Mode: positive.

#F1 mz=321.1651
60.0448(12) (C2H6NO+) / 70.0654(34) (C4H8N+) / 72.0810(34) (C4H10N+) / 73.0292(7) (C3H5O2+) / 74.0602(18) (C3H8NO+) / 81.0342(8) (C5H5O+) / 84.0445(13) (C4H6NO+) / 84.0811(13) (C5H10N+) / 86.0965(83) (C5H12N+) / 98.0602(15) (C5H8NO+) / 102.0560(7) (C4H8NO2+) / 104.0539(8) / 108.0445(17) (C6H6NO+) / 110.0712(13) / 116.0707(57) (C5H10NO2+) / 126.0565(8) / 129.1038(11) / 130.0880(8) / 132.1021(26) (C6H14NO2+) / 143.0818(32) (C6H11N2O2+) / 143.1181(13) (C7H15N2O+) / 148.1353(18) / 161.0921(31) (C6H13N2O3+) / 173.1285(16) (C8H17N2O2+) / 187.1474(8) / 189.0872(35) (C7H13N2O4+) / 199.1106(7) / 218.1390(33) (C10H20NO4+) / 221.1285(49) (C12H17N2O2+) / 222.1327(10) / 232.1581(8) / 255.1337(17) (C12H19N2O4+) / 262.1284(12) (C11H20NO6+) / 267.1334(100) (C13H19N2O4+) / 268.1376(17) / 285.1484(9)
What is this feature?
Ion C13H25N2O7+, likely [M+H]+ of C13H24N2O7; structure open. Confidence 0.90. tR 0.8 min.

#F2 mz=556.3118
56.0503(1) / 70.0654(65) (C4H8N+) / 71.0694(3) / 72.0810(21) (C4H10N+) / 84.0452(3) / 84.0814(3) / 86.0965(24) (C5H12N+) / 102.0560(2) / 110.0724(3) / 116.0708(5) (C5H10NO2+) / 120.0823(3) / 129.1027(4) (C6H13N2O+) / 133.0609(9) (C4H9N2O3+) / 136.0779(3) / 141.1024(6) (C7H13N2O+) / 155.1179(5) (C8H15N2O+) / 183.1128(8) (C9H15N2O2+) / 187.1095(2) / 197.1303(1) / 200.1398(59) (C9H18N3O2+) / 201.1258(1) / 201.1453(6) / 213.0873(12) / 214.0941(1) / 228.1342(33) (C10H18N3O3+) / 229.1403(3) / 230.0815(3) / 230.1135(100) / 231.1167(13) / 265.1581(3) / 268.1693(3) / 310.1779(1) / 311.1790(1) / 327.2023(13) / 328.2104(2) / 329.1867(4)
Identity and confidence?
Ion C24H42N7O8+, likely [M+H]+ of C24H41N7O8; structure open. Confidence 0.96. tR 1.9 min.
Possible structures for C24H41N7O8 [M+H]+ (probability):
  CCC(C)C(NC(=O)C(N)CC(N)=O)C(=O)NC(C(=O)N1CCCC1C(=O)NC(CC(N)=O)C(=O)O)C(C)C (in silico), p=12%
  CC(C)CC(NC(=O)C(N)CC(N)=O)C(=O)NC(C(=O)N1CCCC1C(=O)NC(CC(N)=O)C(=O)O)C(C)C (in silico), p=3%
  other, p=85%

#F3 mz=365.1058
72.0810(3) / 84.0808(2) / 86.0964(2) / 104.1071(8) / 105.1105(3) / 122.0713(4) / 130.0865(2) / 138.0555(2) / 143.0316(2) / 147.1129(2) / 148.1337(1) / 150.0916(1) / 164.1071(2) / 166.0532(3) / 177.0612(1) / 185.0424(32) (C6H10NaO5+) / 186.0079(2) / 186.0458(2) / 203.0530(69) (C6H12NaO6+) / 204.0182(11) / 204.0563(5) / 220.0670(8) / 222.0286(7) / 228.0689(7) / 238.0646(1) / 245.0446(2) / 245.0823(1) / 246.0283(9) / 246.0795(5) / 264.0396(2) / 283.1284(1) / 306.0493(2) / 306.0907(1) / 311.1231(1) / 311.1600(3) / 365.1057(100) (C12H22NaO11+ precursor)
Best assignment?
Composition C12H22NaO11+; not identified further. Confidence 0.98. tR 0.3 min.

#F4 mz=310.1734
56.0503(6) (C3H6N+) / 60.0448(13) (C2H6NO+) / 69.0707(7) (C5H9+) / 70.0654(55) (C4H8N+) / 72.0810(55) (C4H10N+) / 74.0604(11) (C3H8NO+) / 84.0444(19) (C4H6NO+) / 84.0809(33) (C5H10N+) / 85.0290(5) (C4H5O2+) / 86.0965(98) (C5H12N+) / 87.1004(8) / 102.0559(7) (C4H8NO2+) / 110.0713(31) (C5H8N3+) / 116.0706(10) (C5H10NO2+) / 120.0809(39) (C8H10N+) / 121.0300(6) / 129.1023(28) (C6H13N2O+) / 130.0517(7) / 130.0865(16) (C6H12NO2+) / 131.0833(7) / 136.0759(20) (C8H10NO+) / 147.1149(18) / 154.0862(10) (C8H12NO2+) / 156.0795(6) / 167.0361(5) / 173.1290(12) / 175.1218(6) / 183.1166(6) / 187.1139(7) / 197.0900(51) (C7H14N2NaO3+) / 198.0949(3) / 211.1093(7) (C10H15N2O3+) / 247.1516(8) / 265.1577(18) / 274.0967(9) / 310.1728(100) (C13H25N3NaO4+ precursor)
Best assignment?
Ion C13H25N3NaO4+, likely [M+Na]+ of C13H25N3O4; structure open. Confidence 0.90. tR 1.9 min.

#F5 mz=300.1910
69.0700(2) (C5H9+) / 70.0653(70) (C4H8N+) / 71.0686(3) / 72.0810(12) (C4H10N+) / 74.0601(2) / 84.0443(4) (C4H6NO+) / 84.0808(8) (C5H10N+) / 86.0964(92) (C5H12N+) / 87.0552(2) / 87.0996(3) / 110.0714(3) (C5H8N3+) / 116.0706(100) (C5H10NO2+) / 117.0740(7) / 120.0810(2) (C8H10N+) / 129.1023(5) (C6H13N2O+) / 130.0504(2) / 130.0866(3) (C6H12NO2+) / 132.1019(2) (C6H14NO2+) / 136.0760(1) / 141.1023(19) (C7H13N2O+) / 147.1129(3) (C6H15N2O2+) / 156.0766(2) / 157.1334(42) (C8H17N2O+) / 158.1371(4) / 169.0970(15) / 170.1009(2) / 175.1193(3) / 183.1135(1) / 185.1286(9) / 189.1235(3) / 199.1806(13) / 200.1399(2) (C9H18N3O2+) / 203.1393(3) (C9H19N2O3+) / 227.1752(5) / 284.0922(2) / 300.1903(6) (C14H26N3O4+ precursor)
Which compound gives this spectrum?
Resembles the [M+H]+ spectrum of Leucylproline (CC(C)CC(N)C(=O)N1CCCC1C(=O)O, m/z 229.1547); the precursor differs by +C3H5NO. So [M+H]+ of C14H25N3O4. The formula is firmer than the structure. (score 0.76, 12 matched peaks). tR 1.6 min.

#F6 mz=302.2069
55.0547(1) (C4H7+) / 70.0654(4) (C4H8N+) / 72.0810(62) (C4H10N+) / 73.0843(3) / 74.0603(1) / 84.0445(1) / 84.0809(2) (C5H10N+) / 86.0965(28) (C5H12N+) / 87.0998(2) / 100.0757(1) / 110.0714(2) / 120.0810(2) (C8H10N+) / 129.1023(2) (C6H13N2O+) / 132.1021(10) (C6H14NO2+) / 143.1181(100) (C7H15N2O+) / 144.1218(8) / 157.1336(9) / 171.1128(33) / 172.1166(3) / 185.1287(3) / 231.1703(3)
Annotation?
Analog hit: H-Leu-Ile-OH | CCC(C)C(NC(=O)C(N)CC(C)C)C(=O)O | [M+H]+ | delta +57.0215 | +C2H3NO. Ion C14H28N3O4+, neutral C14H27N3O4. Treat the relationship as a lead only. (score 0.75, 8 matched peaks). tR 1.8 min.

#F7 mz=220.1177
56.0503(9) (C3H6N+) / 58.0658(11) (C3H8N+) / 60.0449(29) (C2H6NO+) / 69.0707(10) (C5H9+) / 70.0653(24) (C4H8N+) / 72.0452(12) (C3H6NO+) / 72.0810(40) (C4H10N+) / 74.0602(44) (C3H8NO+) / 84.0450(11) (C4H6NO+) / 84.0810(23) (C5H10N+) / 85.0655(9) (C5H9O+) / 86.0964(63) (C5H12N+) / 90.0549(100) (C3H8NO2+) / 95.0497(8) (C6H7O+) / 110.0716(15) / 116.0342(18) (C4H6NO3+) / 118.0875(9) (C5H12NO2+) / 119.0506(11) / 120.0666(5) (C4H10NO3+) / 120.0823(15) / 124.0772(10) / 126.0550(16) (C6H8NO2+) / 132.1022(20) (C6H14NO2+) / 137.0460(49) / 138.0556(18) (C7H8NO2+) / 139.0766(7) (C8H11O2+) / 143.1196(9) / 144.0674(9) / 173.1308(17) / 176.1066(16) / 178.1252(13) / 184.0996(23) / 186.0791(10) / 202.1076(32) (C9H16NO4+) / 204.0884(8) (C8H14NO5+) / 220.1175(34) (C9H18NO5+ precursor)
Identity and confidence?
Ion C9H18NO5+, likely [M+H]+ of C9H17NO5; structure open. Confidence 0.99. tR 0.9 min.
Possible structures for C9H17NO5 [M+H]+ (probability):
  pantothenic acid, CC(C)(CO)C(O)C(=O)NCCC(=O)O, p=36%
  2-[(2,4-dihydroxy-3,3-dimethylbutanoyl)amino]propanoic acid, CC(NC(=O)C(O)C(C)(C)CO)C(=O)O, p=5%
  other, p=59%

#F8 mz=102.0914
55.0547(6) (C4H7+) / 56.0499(8) (C3H6N+) / 56.9652(38) / 57.0339(9) (C3H5O+) / 57.0703(51) (C4H9+) / 58.0656(6) (C3H8N+) / 58.0740(2) / 59.0499(2) / 59.0608(9) / 60.0448(36) (C2H6NO+) / 60.0812(3) (C3H10N+) / 60.9585(2) / 61.0113(1) / 61.0400(6) / 70.0133(2) / 74.0238(3) / 74.0602(23) (C3H8NO+) / 74.0971(1) / 78.9979(1) / 79.0180(19) / 80.0349(1) / 84.0444(4) / 84.0807(4) (C5H10N+) / 84.9597(8) / 85.0284(18) / 85.0649(12) (C5H9O+) / 86.0322(1) / 86.0607(1) / 86.0974(1) / 88.0232(10) / 95.0499(2) / 97.0076(11) / 99.0066(1) / 102.0913(100) (C5H12NO+ precursor)
What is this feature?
Composition C5H12NO+; not identified further. Confidence 1.00. tR 1.0 min.

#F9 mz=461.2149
70.0655(5) (C4H8N+) / 72.0811(7) (C4H10N+) / 74.0602(2) / 84.0445(2) / 84.0818(1) / 86.0965(19) (C5H12N+) / 87.0560(1) / 90.0558(1) / 101.0720(1) / 102.0549(3) / 110.0725(1) / 112.0370(4) (C3H7NNaO2+) / 116.0720(1) / 129.1023(2) / 130.0503(2) / 143.1180(3) / 147.0770(2) / 148.0626(1) / 153.0523(4) / 157.1356(1) / 159.0789(2) / 171.1152(2) / 173.1313(2) / 183.1153(1) / 187.1078(2) / 201.0873(4) / 201.1265(3) / 215.1391(3) / 216.1017(2) / 217.0850(1) / 224.0898(3) / 229.1188(2) / 242.0999(100) (C9H17NNaO5+) / 243.1034(12) / 243.1367(2) / 244.0829(7) (C10H14NO6+)
Best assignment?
Composition C18H34N2NaO10+; not identified further. Confidence 0.92. tR 0.7 min.

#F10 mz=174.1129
60.0451(1) / 69.0701(4) / 70.0660(4) / 72.0452(1) / 72.0813(1) / 85.0656(2) / 86.0965(100) (C5H12N+) / 87.0997(7) / 90.0558(2) / 113.0723(2) / 116.0721(2) / 125.0032(3) / 128.1071(46) (C7H14NO+) / 129.1108(4) / 130.0667(1) / 132.1021(16) (C6H14NO2+) / 133.1067(2) / 150.0161(1) / 156.1040(2) / 159.0765(3)
What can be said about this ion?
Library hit: N-acetyl-l-leucine; C8H15NO3; [M+H]+; CC(=O)NC(CC(C)C)C(=O)O. The isomer N-Acetyl-D-allo-isoleucine (CCC(C)C(N=C(C)O)C(=O)O) fits about as well. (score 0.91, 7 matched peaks). tR 2.0 min.

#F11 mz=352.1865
60.0453(3) / 70.0654(7) (C4H8N+) / 72.0810(20) (C4H10N+) / 74.0608(3) / 75.0559(2) / 84.0444(7) (C4H6NO+) / 84.0808(5) (C5H10N+) / 86.0964(25) (C5H12N+) / 87.0557(2) / 102.0549(6) (C4H8NO2+) / 110.0725(4) / 116.0717(2) / 120.0809(100) (C8H10N+) / 121.0842(9) / 129.1024(4) (C6H13N2O+) / 130.0500(8) (C5H8NO3+) / 130.0877(1) / 136.0759(24) (C8H10NO+) / 137.0801(2) / 148.0058(3) / 148.0606(21) (C5H10NO4+) / 162.0920(2) / 169.0619(2) / 177.1024(41) (C10H13N2O+) / 178.1064(5) / 179.0362(3) / 189.1258(2) / 191.1208(4) / 205.0826(1) / 205.1002(7) (C16H13+) / 207.1130(14) (C11H15N2O2+) / 219.1491(14) (C13H19N2O+) / 235.1089(2) / 240.0990(5) (C10H14N3O4+) / 247.1476(4) / 249.1598(12) (C14H21N2O2+)
Annotation?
Ion C17H26N3O5+, likely [M+H]+ of C17H25N3O5; structure open. Confidence 0.98. tR 1.0 min.

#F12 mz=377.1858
55.0549(3) / 56.0503(12) (C3H6N+) / 60.0451(4) / 70.0654(33) (C4H8N+) / 72.0811(100) (C4H10N+) / 74.0611(9) (C3H8NO+) / 84.0452(11) (C4H6NO+) / 84.0816(10) (C5H10N+) / 86.0965(56) (C5H12N+) / 87.1006(9) / 102.0558(8) (C4H8NO2+) / 104.0528(30) (C4H10NS+) / 110.0727(9) / 116.0721(11) / 117.1036(13) (C5H13N2O+) / 118.0871(7) (C5H12NO2+) / 120.0668(5) (C4H10NO3+) / 120.0823(11) / 130.0865(6) (C6H12NO2+) / 136.0776(9) / 150.0590(5) (C5H12NO2S+) / 159.0935(9) / 167.0832(9) / 170.0625(8) (C8H12NOS+) / 172.1179(23) / 201.1259(8) / 202.1095(7) / 211.1098(6) (C7H19N2O3S+) / 217.1370(43) (C10H21N2OS+) / 218.1419(4) / 228.1348(15) (C10H18N3O3+) / 229.1218(8) / 245.1350(10) / 247.1317(4) / 260.1089(4) / 261.0922(4) (C10H17N2O4S+)
Best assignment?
Ion C15H29N4O5S+, likely [M+H]+ of C15H28N4O5S; structure open. Confidence 0.97. tR 1.2 min.

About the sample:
Source: Mus musculus
Acquired on: Q-Exactive
Preparation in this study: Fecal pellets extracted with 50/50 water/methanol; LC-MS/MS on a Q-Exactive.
Treatment: intermittent hypoxia (IHH)
Dose: 8 weeks
Extract: 50/50 water/methanol
Latitude and longitude as deposited: 32.84 N, 117.26 W
Setting: In chamber
Material: feces
Genotype: LDLR knockout
Time: collection 14
Cage: 2
Medium: high-fat diet
Study: Mouse Fecal Metabolites
Tags: Mouse, Fecal, Feces
